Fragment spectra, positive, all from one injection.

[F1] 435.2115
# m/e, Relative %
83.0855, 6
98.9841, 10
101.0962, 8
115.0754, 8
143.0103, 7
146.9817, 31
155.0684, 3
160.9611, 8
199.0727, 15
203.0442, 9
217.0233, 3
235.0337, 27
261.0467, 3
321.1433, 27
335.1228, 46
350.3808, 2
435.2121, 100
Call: Ion C18H37NaO8P+, likely [M+Na]+ of C18H37O8P; structure open. Likely class: Organic phosphoric acids and derivatives. Elutes at 626 s.
Structure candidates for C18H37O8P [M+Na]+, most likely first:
22% bis(2-butoxyethyl) 2-(4-oxobutoxy)ethyl phosphate, CCCCOCCOP(=O)(OCCOCCCC)OCCOCCCC=O
12% CCCCOCCOP(=O)(OCCOCCCC)OCC(=O)OCCCC (in silico)
66% not listed
Peak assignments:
m/z 435.2121 precursor
m/z 335.1228 C12H25NaO7P+
m/z 321.1433 C12H27NaO6P+
m/z 235.0337 C6H13NaO6P+
m/z 217.0233 C6H11NaO5P+
m/z 203.0442 C6H13NaO4P+
m/z 160.9611 C2H3NaO5P+
m/z 155.0684 C6H12NaO3+
m/z 146.9817 C2H5NaO4P+
m/z 115.0754 C6H11O2+
m/z 101.0962 C6H13O+
m/z 83.0855 C6H11+

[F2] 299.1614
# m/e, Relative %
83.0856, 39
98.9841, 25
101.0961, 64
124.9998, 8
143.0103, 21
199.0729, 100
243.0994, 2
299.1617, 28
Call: Formula C12H27O6P, ion [M+H]+. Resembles Bis(2-butoxyethyl) hydrogen phosphate (CCCCOCCOP(=O)(O)OCCOCCCC) but not peak for peak; possibly an isomer. Elutes at 626 s.
Peak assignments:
m/z 299.1617 precursor
m/z 243.0994 C8H20O6P+ (C4H8 lost)
m/z 199.0729 C6H16O5P+
m/z 143.0103 C2H8O5P+
m/z 101.0961 C6H13O+
m/z 98.9841 H4O4P+
m/z 83.0856 C6H11+

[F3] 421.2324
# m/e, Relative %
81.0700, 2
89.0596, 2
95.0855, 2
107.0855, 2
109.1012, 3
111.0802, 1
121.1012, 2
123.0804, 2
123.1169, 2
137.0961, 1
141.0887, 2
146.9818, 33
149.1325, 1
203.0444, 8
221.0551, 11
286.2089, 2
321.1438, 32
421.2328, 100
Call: Ion C18H39NaO7P+, likely [M+Na]+ of C18H39O7P; structure open. Likely class: Organic phosphoric acids and derivatives. Elutes at 662 s.
Structure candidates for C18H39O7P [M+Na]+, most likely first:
17% Tri(butoxyethyl)phosphate, CCCCOCCOP(=O)(OCCOCCCC)OCCOCCCC
83% not listed
Peak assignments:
m/z 421.2328 precursor
m/z 321.1438 C12H27NaO6P+
m/z 221.0551 C6H15NaO5P+
m/z 203.0444 C6H13NaO4P+
m/z 146.9818 C2H5NaO4P+
m/z 141.0887 C6H14NaO2+
m/z 123.1169 C9H15+
m/z 123.0804 C8H11O+
m/z 121.1012 C9H13+
m/z 109.1012 C8H13+
m/z 107.0855 C8H11+
m/z 95.0855 C7H11+
m/z 89.0596 C4H9O2+
m/z 81.0700 C6H9+

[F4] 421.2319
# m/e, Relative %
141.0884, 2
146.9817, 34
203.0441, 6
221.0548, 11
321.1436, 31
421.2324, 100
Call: The ion is C18H39NaO7P+. Likely class: Organic phosphoric acids and derivatives. Elutes at 633 s.
Peak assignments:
m/z 421.2324 precursor
m/z 321.1436 C12H27NaO6P+
m/z 221.0548 C6H15NaO5P+
m/z 203.0441 C6H13NaO4P+
m/z 146.9817 C2H5NaO4P+
m/z 141.0884 C6H14NaO2+

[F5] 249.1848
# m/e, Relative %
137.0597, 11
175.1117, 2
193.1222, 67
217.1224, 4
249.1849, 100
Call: The ion is C16H25O2+. Elutes at 620 s.
Peak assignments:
m/z 249.1849 precursor
m/z 193.1222 C12H17O2+ (C4H8 lost)
m/z 137.0597 C8H9O2+

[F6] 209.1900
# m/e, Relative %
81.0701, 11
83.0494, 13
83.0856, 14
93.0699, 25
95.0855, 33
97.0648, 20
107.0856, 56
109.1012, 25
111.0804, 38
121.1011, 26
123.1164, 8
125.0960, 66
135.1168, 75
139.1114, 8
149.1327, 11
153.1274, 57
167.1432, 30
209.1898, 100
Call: The ion is C14H25O+. Elutes at 655 s.
Peak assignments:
m/z 209.1898 precursor
m/z 167.1432 C11H19O+ (C3H6 lost)
m/z 153.1274 C10H17O+ (C4H8 lost)
m/z 149.1327 C11H17+ (C3H8O lost)
m/z 139.1114 C9H15O+ (C5H10 lost)
m/z 135.1168 C10H15+ (C4H10O lost)
m/z 125.0960 C8H13O+ (C6H12 lost)
m/z 123.1164 C9H15+ (C5H10O lost)
m/z 121.1011 C9H13+ (C5H12O lost)
m/z 111.0804 C7H11O+ (C7H14 lost)
m/z 109.1012 C8H13+
m/z 107.0856 C8H11+
m/z 97.0648 C6H9O+
m/z 95.0855 C7H11+
m/z 93.0699 C7H9+
m/z 83.0856 C6H11+
m/z 83.0494 C5H7O+
m/z 81.0701 C6H9+

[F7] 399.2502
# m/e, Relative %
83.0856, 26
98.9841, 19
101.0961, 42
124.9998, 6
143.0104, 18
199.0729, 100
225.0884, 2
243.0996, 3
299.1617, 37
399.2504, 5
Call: [M+H]+, C18H39O7P, O(CCCC)CCOP(=O)(OCCOCCCC)OCCOCCCC, Tri(butoxyethyl)phosphate [level 2]. Belongs to Organic acids and derivatives > Organic phosphoric acids and derivatives. Elutes at 637 s.
Peak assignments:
m/z 399.2504 precursor
m/z 299.1617 C12H28O6P+ (*OP(=O)(OCCOCCCC)OCCOCCCC)
m/z 243.0996 C8H20O6P+
m/z 225.0884 C8H18O5P+
m/z 199.0729 C6H16O5P+
m/z 143.0104 C2H8O5P+
m/z 124.9998 C2H6O4P+
m/z 101.0961 C6H13O+ (*CCOCCCC)
m/z 98.9841 H4O4P+
m/z 83.0856 C6H11+

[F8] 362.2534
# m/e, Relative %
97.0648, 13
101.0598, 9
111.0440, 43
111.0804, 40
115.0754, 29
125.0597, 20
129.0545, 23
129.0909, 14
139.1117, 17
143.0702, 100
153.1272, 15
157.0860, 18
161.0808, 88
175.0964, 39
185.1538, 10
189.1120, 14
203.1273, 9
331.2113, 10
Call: Ion C18H36NO6+, likely [M+NH4]+ of C18H32O6; structure open. Elutes at 625 s.
Peak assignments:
m/z 331.2113 C17H31O6+ (CH5N lost)
m/z 203.1273 C10H19O4+
m/z 189.1120 C9H17O4+
m/z 185.1538 C11H21O2+
m/z 175.0964 C8H15O4+
m/z 161.0808 C7H13O4+
m/z 157.0860 C8H13O3+
m/z 153.1272 C10H17O+
m/z 143.0702 C7H11O3+
m/z 139.1117 C9H15O+
m/z 129.0909 C7H13O2+
m/z 129.0545 C6H9O3+
m/z 125.0597 C7H9O2+
m/z 115.0754 C6H11O2+
m/z 111.0804 C7H11O+
m/z 111.0440 C6H7O2+
m/z 101.0598 C5H9O2+
m/z 97.0648 C6H9O+

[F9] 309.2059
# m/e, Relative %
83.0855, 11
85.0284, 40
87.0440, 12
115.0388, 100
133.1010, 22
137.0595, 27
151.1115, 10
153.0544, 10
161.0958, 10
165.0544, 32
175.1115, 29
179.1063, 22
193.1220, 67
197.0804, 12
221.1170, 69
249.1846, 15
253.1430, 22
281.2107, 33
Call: The ion is C18H29O4+. Elutes at 617 s.
Peak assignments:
m/z 281.2107 C17H29O3+ (CO lost)
m/z 253.1430 C14H21O4+ (C4H8 lost)
m/z 249.1846 C16H25O2+ (C2H4O2 lost)
m/z 221.1170 C13H17O3+ (C5H12O lost)
m/z 197.0804 C10H13O4+
m/z 193.1220 C12H17O2+
m/z 179.1063 C11H15O2+
m/z 175.1115 C12H15O+
m/z 165.0544 C9H9O3+
m/z 161.0958 C11H13O+
m/z 153.0544 C8H9O3+
m/z 151.1115 C10H15O+
m/z 137.0595 C8H9O2+
m/z 133.1010 C10H13+
m/z 115.0388 C5H7O3+
m/z 87.0440 C4H7O2+
m/z 85.0284 C4H5O2+
m/z 83.0855 C6H11+

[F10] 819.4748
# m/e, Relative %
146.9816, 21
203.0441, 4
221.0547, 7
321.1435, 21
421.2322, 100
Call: The ion is C36H78NaO14P2+. Likely class: Organic phosphoric acids and derivatives. Elutes at 627 s.
Peak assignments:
m/z 421.2322 C18H39NaO7P+
m/z 321.1435 C12H27NaO6P+
m/z 221.0547 C6H15NaO5P+

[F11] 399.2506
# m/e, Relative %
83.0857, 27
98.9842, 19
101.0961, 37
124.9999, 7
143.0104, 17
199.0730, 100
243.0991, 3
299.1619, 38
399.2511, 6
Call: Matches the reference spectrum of Tri(butoxyethyl)phosphate. Formula C18H39O7P, ion [M+H]+, structure CCCCOCCOP(=O)(OCCOCCCC)OCCOCCCC. Compound class: Organic acids and derivatives > Organic phosphoric acids and derivatives. Elutes at 667 s.
Peak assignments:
m/z 399.2511 precursor
m/z 299.1619 C12H28O6P+ (*OP(=O)(OCCOCCCC)OCCOCCCC)
m/z 243.0991 C8H20O6P+
m/z 199.0730 C6H16O5P+
m/z 143.0104 C2H8O5P+
m/z 124.9999 C2H6O4P+
m/z 101.0961 C6H13O+ (*CCOCCCC)
m/z 98.9842 H4O4P+
m/z 83.0857 C6H11+

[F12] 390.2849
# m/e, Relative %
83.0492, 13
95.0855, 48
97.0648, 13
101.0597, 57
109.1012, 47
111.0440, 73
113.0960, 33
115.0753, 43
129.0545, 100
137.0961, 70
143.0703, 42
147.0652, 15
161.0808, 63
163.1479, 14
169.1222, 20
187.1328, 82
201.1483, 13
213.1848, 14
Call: The ion is C20H40NO6+. Elutes at 651 s.
Peak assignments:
m/z 213.1848 C13H25O2+
m/z 201.1483 C11H21O3+
m/z 187.1328 C10H19O3+
m/z 169.1222 C10H17O2+
m/z 163.1479 C12H19+
m/z 161.0808 C7H13O4+
m/z 147.0652 C6H11O4+
m/z 143.0703 C7H11O3+
m/z 137.0961 C9H13O+
m/z 129.0545 C6H9O3+
m/z 115.0753 C6H11O2+
m/z 113.0960 C7H13O+
m/z 111.0440 C6H7O2+
m/z 109.1012 C8H13+
m/z 101.0597 C5H9O2+
m/z 97.0648 C6H9O+
m/z 95.0855 C7H11+
m/z 83.0492 C5H7O+

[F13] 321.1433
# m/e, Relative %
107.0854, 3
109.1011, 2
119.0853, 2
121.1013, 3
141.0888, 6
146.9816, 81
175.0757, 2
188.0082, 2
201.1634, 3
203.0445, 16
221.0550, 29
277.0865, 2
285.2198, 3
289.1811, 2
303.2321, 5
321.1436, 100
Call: [M+Na]+ of C12H27O6P: Bis(2-butoxyethyl) hydrogen phosphate, CCCCOCCOP(=O)(O)OCCOCCCC, or an isomer much like it. Likely class: Organic phosphoric acids and derivatives. Elutes at 627 s.
Structure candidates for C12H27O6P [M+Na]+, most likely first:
20% Bis(2-butoxyethyl) hydrogen phosphate, CCCCOCCOP(=O)(O)OCCOCCCC
80% not listed
Peak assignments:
m/z 321.1436 precursor
m/z 221.0550 C6H15NaO5P+
m/z 203.0445 C6H13NaO4P+
m/z 146.9816 C2H5NaO4P+
m/z 141.0888 C6H14NaO2+

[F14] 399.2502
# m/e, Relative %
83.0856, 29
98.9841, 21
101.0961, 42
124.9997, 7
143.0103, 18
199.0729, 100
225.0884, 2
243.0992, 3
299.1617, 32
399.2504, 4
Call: Neutral formula C18H39O7P ([M+H]+); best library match Tri(butoxyethyl)phosphate, SMILES CCCCOCCOP(=O)(OCCOCCCC)OCCOCCCC. Compound class: Organic acids and derivatives / Organic phosphoric acids and derivatives. Elutes at 626 s.
Peak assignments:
m/z 399.2504 precursor
m/z 299.1617 C12H28O6P+
m/z 243.0992 C8H20O6P+
m/z 225.0884 C8H18O5P+
m/z 199.0729 C6H16O5P+
m/z 143.0103 C2H8O5P+
m/z 124.9997 C2H6O4P+
m/z 101.0961 C6H13O+
m/z 98.9841 H4O4P+
m/z 83.0856 C6H11+

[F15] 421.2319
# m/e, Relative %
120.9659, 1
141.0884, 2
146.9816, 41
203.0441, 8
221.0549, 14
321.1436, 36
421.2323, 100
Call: The ion is C18H39NaO7P+. Likely class: Organic phosphoric acids and derivatives. Elutes at 627 s.
Peak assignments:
m/z 421.2323 precursor
m/z 321.1436 C12H27NaO6P+
m/z 221.0549 C6H15NaO5P+
m/z 203.0441 C6H13NaO4P+
m/z 146.9816 C2H5NaO4P+
m/z 141.0884 C6H14NaO2+

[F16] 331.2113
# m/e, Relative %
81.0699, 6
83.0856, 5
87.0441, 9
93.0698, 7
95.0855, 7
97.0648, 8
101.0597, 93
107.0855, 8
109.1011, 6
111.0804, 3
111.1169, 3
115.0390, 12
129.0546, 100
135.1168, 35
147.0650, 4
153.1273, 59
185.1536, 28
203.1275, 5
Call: Ion C17H31O6+, likely [M+H]+ of C17H30O6; structure open. Likely class: Fatty Acyls. Elutes at 619 s.
Peak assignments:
m/z 203.1275 C10H19O4+
m/z 185.1536 C11H21O2+
m/z 153.1273 C10H17O+
m/z 147.0650 C6H11O4+
m/z 135.1168 C10H15+
m/z 129.0546 C6H9O3+
m/z 115.0390 C5H7O3+
m/z 109.1011 C8H13+
m/z 107.0855 C8H11+
m/z 101.0597 C5H9O2+
m/z 97.0648 C6H9O+
m/z 95.0855 C7H11+
m/z 93.0698 C7H9+
m/z 87.0441 C4H7O2+
m/z 83.0856 C6H11+
m/z 81.0699 C6H9+

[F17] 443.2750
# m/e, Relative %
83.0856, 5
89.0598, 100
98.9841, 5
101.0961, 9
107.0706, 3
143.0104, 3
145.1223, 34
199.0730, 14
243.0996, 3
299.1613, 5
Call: Ion C20H44O8P+, likely [M+H]+ of C20H43O8P; structure open. Likely class: Organic phosphoric acids and derivatives. Elutes at 628 s.
Structure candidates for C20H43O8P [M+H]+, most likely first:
9% CCCCOCCOCCOP(=O)(OCCOCCCC)OCCOCCCC (in silico)
8% CCCCOCCOCCOP(=O)(OCCCC)OCCOCCOCCCC (in silico)
83% not listed
Peak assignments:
m/z 299.1613 C12H28O6P+
m/z 199.0730 C6H16O5P+
m/z 145.1223 C8H17O2+
m/z 101.0961 C6H13O+
m/z 98.9841 H4O4P+
m/z 89.0598 C4H9O2+
m/z 83.0856 C6H11+

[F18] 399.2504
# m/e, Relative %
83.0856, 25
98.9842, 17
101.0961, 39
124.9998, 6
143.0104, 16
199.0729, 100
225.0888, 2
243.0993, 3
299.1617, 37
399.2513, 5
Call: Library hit: Tri(butoxyethyl)phosphate; C18H39O7P; [M+H]+; CCCCOCCOP(=O)(OCCOCCCC)OCCOCCCC. (Organic acids and derivatives / Organic phosphoric acids and derivatives). Elutes at 642 s.
Peak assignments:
m/z 399.2513 precursor
m/z 299.1617 C12H28O6P+ (*OP(=O)(OCCOCCCC)OCCOCCCC)
m/z 243.0993 C8H20O6P+
m/z 225.0888 C8H18O5P+
m/z 199.0729 C6H16O5P+
m/z 143.0104 C2H8O5P+
m/z 124.9998 C2H6O4P+
m/z 101.0961 C6H13O+ (*CCOCCCC)
m/z 98.9842 H4O4P+
m/z 83.0856 C6H11+

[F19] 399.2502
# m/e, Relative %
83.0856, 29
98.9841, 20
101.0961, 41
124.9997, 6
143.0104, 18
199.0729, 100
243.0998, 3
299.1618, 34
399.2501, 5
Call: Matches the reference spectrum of Tri(butoxyethyl)phosphate. Formula C18H39O7P, ion [M+H]+, structure CCCCOCCOP(=O)(OCCOCCCC)OCCOCCCC. Belongs to Organic acids and derivatives > Organic phosphoric acids and derivatives. Elutes at 631 s.
Peak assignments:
m/z 399.2501 precursor
m/z 299.1618 C12H28O6P+ (*OP(=O)(OCCOCCCC)OCCOCCCC)
m/z 243.0998 C8H20O6P+
m/z 199.0729 C6H16O5P+
m/z 143.0104 C2H8O5P+
m/z 124.9997 C2H6O4P+
m/z 101.0961 C6H13O+ (*CCOCCCC)
m/z 98.9841 H4O4P+
m/z 83.0856 C6H11+

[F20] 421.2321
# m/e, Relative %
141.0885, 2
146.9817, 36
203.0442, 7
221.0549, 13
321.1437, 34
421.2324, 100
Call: Ion C18H39NaO7P+, likely [M+Na]+ of C18H39O7P; structure open. Likely class: Organic phosphoric acids and derivatives. Elutes at 645 s.
Structure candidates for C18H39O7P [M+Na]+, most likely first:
17% Tri(butoxyethyl)phosphate, CCCCOCCOP(=O)(OCCOCCCC)OCCOCCCC
83% not listed
Peak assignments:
m/z 421.2324 precursor
m/z 321.1437 C12H27NaO6P+
m/z 221.0549 C6H15NaO5P+
m/z 203.0442 C6H13NaO4P+
m/z 146.9817 C2H5NaO4P+
m/z 141.0885 C6H14NaO2+

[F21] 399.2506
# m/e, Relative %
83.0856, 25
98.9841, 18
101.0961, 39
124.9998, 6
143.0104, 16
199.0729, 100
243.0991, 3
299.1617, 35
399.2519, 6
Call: [M+H]+, C18H39O7P, CCCCOCCOP(=O)(OCCOCCCC)OCCOCCCC, Tri(butoxyethyl)phosphate [level 2]. (Organic phosphoric acids and derivatives). Elutes at 655 s.
Peak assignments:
m/z 399.2519 precursor
m/z 299.1617 C12H28O6P+ (*OP(=O)(OCCOCCCC)OCCOCCCC)
m/z 243.0991 C8H20O6P+
m/z 199.0729 C6H16O5P+
m/z 143.0104 C2H8O5P+
m/z 124.9998 C2H6O4P+
m/z 101.0961 C6H13O+ (*CCOCCCC)
m/z 98.9841 H4O4P+
m/z 83.0856 C6H11+

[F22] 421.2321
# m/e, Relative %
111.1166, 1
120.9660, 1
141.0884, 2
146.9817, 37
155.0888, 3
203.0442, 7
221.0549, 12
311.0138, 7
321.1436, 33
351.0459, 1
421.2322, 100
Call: The ion is C18H39NaO7P+. Likely class: Organic phosphoric acids and derivatives. Elutes at 638 s.
Peak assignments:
m/z 421.2322 precursor
m/z 321.1436 C12H27NaO6P+
m/z 221.0549 C6H15NaO5P+
m/z 203.0442 C6H13NaO4P+
m/z 146.9817 C2H5NaO4P+
m/z 141.0884 C6H14NaO2+

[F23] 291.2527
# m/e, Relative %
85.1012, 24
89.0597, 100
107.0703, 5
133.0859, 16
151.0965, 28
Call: Ion C16H35O4+, likely [M+H]+ of C16H34O4; structure open. Likely class: Organooxygen compounds. Elutes at 624 s.
Structure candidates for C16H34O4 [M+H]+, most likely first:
30% 2-[2-(2-decoxyethoxy)ethoxy]ethanol, CCCCCCCCCCOCCOCCOCCO
16% 2-[2-[2-(8-methylnonoxy)ethoxy]ethoxy]ethanol, CC(C)CCCCCCCOCCOCCOCCO
6% 2-[2-[2-(7-methylnonoxy)ethoxy]ethoxy]ethanol, CCC(C)CCCCCCOCCOCCOCCO
6% 2-[2-[2-(3-methylnonoxy)ethoxy]ethoxy]ethanol, CCCCCCC(C)CCOCCOCCOCCO
42% not listed
Peak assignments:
m/z 151.0965 C6H15O4+
m/z 107.0703 C4H11O3+
m/z 85.1012 C6H13+

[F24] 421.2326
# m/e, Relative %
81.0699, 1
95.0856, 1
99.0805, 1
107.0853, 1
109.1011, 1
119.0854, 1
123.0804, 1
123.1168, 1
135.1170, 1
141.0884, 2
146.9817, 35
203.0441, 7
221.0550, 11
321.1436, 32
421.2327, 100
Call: Ion C18H39NaO7P+, likely [M+Na]+ of C18H39O7P; structure open. Likely class: Organic phosphoric acids and derivatives. Elutes at 656 s.
Structure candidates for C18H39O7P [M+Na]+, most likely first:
17% Tri(butoxyethyl)phosphate, CCCCOCCOP(=O)(OCCOCCCC)OCCOCCCC
83% not listed
Peak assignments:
m/z 421.2327 precursor
m/z 321.1436 C12H27NaO6P+
m/z 221.0550 C6H15NaO5P+
m/z 203.0441 C6H13NaO4P+
m/z 146.9817 C2H5NaO4P+
m/z 141.0884 C6H14NaO2+
m/z 109.1011 C8H13+

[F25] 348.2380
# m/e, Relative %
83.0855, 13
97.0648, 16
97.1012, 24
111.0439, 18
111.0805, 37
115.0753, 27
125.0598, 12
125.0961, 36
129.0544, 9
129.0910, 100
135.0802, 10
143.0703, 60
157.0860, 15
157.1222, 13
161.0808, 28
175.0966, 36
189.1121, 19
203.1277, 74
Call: The ion is C17H34NO6+. Elutes at 611 s.
Peak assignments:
m/z 203.1277 C10H19O4+
m/z 189.1121 C9H17O4+
m/z 175.0966 C8H15O4+
m/z 161.0808 C7H13O4+
m/z 157.1222 C9H17O2+
m/z 157.0860 C8H13O3+
m/z 143.0703 C7H11O3+
m/z 135.0802 C9H11O+
m/z 129.0910 C7H13O2+
m/z 129.0544 C6H9O3+
m/z 125.0961 C8H13O+
m/z 125.0598 C7H9O2+
m/z 115.0753 C6H11O2+
m/z 111.0805 C7H11O+
m/z 111.0439 C6H7O2+
m/z 97.1012 C7H13+
m/z 97.0648 C6H9O+
m/z 83.0855 C6H11+

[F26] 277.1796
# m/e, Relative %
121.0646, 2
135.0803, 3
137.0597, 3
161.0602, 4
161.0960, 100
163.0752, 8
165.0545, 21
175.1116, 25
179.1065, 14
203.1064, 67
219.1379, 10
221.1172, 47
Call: The ion is C17H25O3+. Elutes at 623 s.
Peak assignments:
m/z 221.1172 C13H17O3+ (C4H8 lost)
m/z 219.1379 C14H19O2+ (C3H6O lost)
m/z 203.1064 C13H15O2+ (C4H10O lost)
m/z 179.1065 C11H15O2+ (C6H10O lost)
m/z 175.1116 C12H15O+
m/z 165.0545 C9H9O3+
m/z 163.0752 C10H11O2+
m/z 161.0960 C11H13O+
m/z 161.0602 C10H9O2+

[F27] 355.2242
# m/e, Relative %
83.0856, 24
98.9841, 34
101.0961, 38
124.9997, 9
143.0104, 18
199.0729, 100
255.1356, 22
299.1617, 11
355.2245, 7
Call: Ion C16H36O6P+, likely [M+H]+ of C16H35O6P; structure open. Likely class: Organic phosphoric acids and derivatives. Elutes at 622 s.
Structure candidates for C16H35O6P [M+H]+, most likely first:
22% CCCCOCCOP(=O)(OCCCC)OCCOCCCC (in silico)
78% not listed
Peak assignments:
m/z 355.2245 precursor
m/z 299.1617 C12H28O6P+ (C4H8 lost)
m/z 255.1356 C10H24O5P+
m/z 199.0729 C6H16O5P+
m/z 143.0104 C2H8O5P+
m/z 124.9997 C2H6O4P+
m/z 101.0961 C6H13O+
m/z 98.9841 H4O4P+
m/z 83.0856 C6H11+

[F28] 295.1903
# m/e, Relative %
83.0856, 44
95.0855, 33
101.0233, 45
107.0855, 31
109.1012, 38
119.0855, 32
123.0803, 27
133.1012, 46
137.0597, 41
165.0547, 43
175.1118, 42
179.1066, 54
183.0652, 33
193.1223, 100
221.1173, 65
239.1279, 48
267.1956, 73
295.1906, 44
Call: The ion is C17H27O4+. Elutes at 618 s.
Peak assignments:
m/z 295.1906 precursor
m/z 267.1956 C16H27O3+ (CO lost)
m/z 239.1279 C13H19O4+ (C4H8 lost)
m/z 221.1173 C13H17O3+ (C4H10O lost)
m/z 193.1223 C12H17O2+
m/z 183.0652 C9H11O4+
m/z 179.1066 C11H15O2+
m/z 175.1118 C12H15O+
m/z 165.0547 C9H9O3+
m/z 137.0597 C8H9O2+
m/z 133.1012 C10H13+
m/z 123.0803 C8H11O+
m/z 119.0855 C9H11+
m/z 109.1012 C8H13+
m/z 107.0855 C8H11+
m/z 101.0233 C4H5O3+
m/z 95.0855 C7H11+
m/z 83.0856 C6H11+

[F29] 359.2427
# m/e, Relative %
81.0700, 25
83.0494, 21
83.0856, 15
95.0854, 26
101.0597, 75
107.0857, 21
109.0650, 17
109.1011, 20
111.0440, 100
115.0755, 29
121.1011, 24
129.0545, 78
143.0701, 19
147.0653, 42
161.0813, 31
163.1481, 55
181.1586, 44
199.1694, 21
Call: Ion C19H35O6+, likely [M+H]+ of C19H34O6; structure open. Likely class: Fatty Acyls. Elutes at 620 s.
Peak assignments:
m/z 199.1694 C12H23O2+
m/z 181.1586 C12H21O+
m/z 163.1481 C12H19+
m/z 161.0813 C7H13O4+
m/z 147.0653 C6H11O4+
m/z 143.0701 C7H11O3+
m/z 129.0545 C6H9O3+
m/z 121.1011 C9H13+
m/z 115.0755 C6H11O2+
m/z 111.0440 C6H7O2+
m/z 109.1011 C8H13+
m/z 109.0650 C7H9O+
m/z 107.0857 C8H11+
m/z 101.0597 C5H9O2+
m/z 95.0854 C7H11+
m/z 83.0856 C6H11+
m/z 83.0494 C5H7O+
m/z 81.0700 C6H9+

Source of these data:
Source given for the study: environmental samples
Acquired on: Q Exactive
Sample: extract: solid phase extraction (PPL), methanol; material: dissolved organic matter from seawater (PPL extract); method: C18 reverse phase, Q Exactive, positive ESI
Title: Lab ETNP 2017 and 2018
Keywords: DOM, marine metabolomes
